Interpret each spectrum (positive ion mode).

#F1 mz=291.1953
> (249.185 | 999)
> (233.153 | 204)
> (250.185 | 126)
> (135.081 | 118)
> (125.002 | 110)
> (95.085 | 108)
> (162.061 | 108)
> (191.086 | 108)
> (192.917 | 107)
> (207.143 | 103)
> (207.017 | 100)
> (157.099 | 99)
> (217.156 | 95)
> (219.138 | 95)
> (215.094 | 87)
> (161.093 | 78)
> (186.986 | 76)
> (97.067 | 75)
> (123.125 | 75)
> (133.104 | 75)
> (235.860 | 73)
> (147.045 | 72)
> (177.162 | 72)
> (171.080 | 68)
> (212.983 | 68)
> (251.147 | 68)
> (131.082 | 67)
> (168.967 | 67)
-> Composition C18H27O3+; not identified further. RT = 6.0 min.
Annotated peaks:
- 249.185 = C16H25O2+
- 233.153 = C15H21O2+
- 219.138 = C14H19O2+
- 135.081 = C9H11O+
- 95.085 = C7H11+

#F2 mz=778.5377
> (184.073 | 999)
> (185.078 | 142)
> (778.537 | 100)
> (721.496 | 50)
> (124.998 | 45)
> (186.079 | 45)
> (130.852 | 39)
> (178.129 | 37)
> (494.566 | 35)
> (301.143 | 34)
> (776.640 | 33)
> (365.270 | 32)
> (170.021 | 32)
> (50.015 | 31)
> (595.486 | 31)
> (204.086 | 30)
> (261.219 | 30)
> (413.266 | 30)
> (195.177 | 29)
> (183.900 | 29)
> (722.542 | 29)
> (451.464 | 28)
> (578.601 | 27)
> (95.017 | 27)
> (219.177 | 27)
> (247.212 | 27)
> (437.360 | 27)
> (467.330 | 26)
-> Lipid: PC 36:6 (C44H76NO8P, [M+H]+). RT = 8.7 min.
Annotated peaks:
- 778.537 = precursor
- 184.073 = C5H15NO4P+

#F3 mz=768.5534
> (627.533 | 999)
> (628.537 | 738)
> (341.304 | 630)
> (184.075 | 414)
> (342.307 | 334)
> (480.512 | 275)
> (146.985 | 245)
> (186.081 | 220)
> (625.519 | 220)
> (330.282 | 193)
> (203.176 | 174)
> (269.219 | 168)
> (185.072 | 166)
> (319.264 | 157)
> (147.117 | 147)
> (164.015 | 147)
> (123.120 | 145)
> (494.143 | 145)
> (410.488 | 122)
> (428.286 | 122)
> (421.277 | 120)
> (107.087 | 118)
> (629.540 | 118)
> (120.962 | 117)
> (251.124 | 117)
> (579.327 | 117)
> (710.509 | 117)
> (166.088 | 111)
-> Composition C43H79NO8P+; not identified further. RT = 9.8 min.
Annotated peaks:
- 710.509 = C40H73NO7P+
- 627.533 = C41H71O4+
- 480.512 = C32H66NO+
- 341.304 = C21H41O3+
- 319.264 = C21H35O2+
- 184.075 = C12H10NO+
- 147.117 = C11H15+
- 146.985 = C4H4O4P+

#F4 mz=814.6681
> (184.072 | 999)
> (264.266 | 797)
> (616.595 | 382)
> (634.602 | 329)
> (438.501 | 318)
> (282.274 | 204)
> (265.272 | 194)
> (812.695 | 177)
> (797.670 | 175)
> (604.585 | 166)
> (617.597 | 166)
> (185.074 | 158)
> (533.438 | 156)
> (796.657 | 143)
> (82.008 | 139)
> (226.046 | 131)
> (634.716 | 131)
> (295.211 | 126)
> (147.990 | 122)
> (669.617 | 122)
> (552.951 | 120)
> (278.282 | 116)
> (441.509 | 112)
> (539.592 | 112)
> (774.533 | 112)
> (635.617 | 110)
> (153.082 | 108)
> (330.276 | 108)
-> Ion formula probably C47H93NO7P+. Another ion of the same compound would help confirm this. RT = 10.8 min.
Annotated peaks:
- 796.657 = C47H91NO6P+
- 669.617 = C45H81O3+
- 438.501 = C30H64N+
- 278.282 = C19H36N+
- 226.046 = C6H13NO6P+
- 184.072 = C9H12O4+•

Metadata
Organism listed for the study: Pseudomonas aeruginosa group
Acquired on: maXis
Setting: pH 7
Material: sputum culture in artificial CF medium
Data set: WinCF pH Experiments
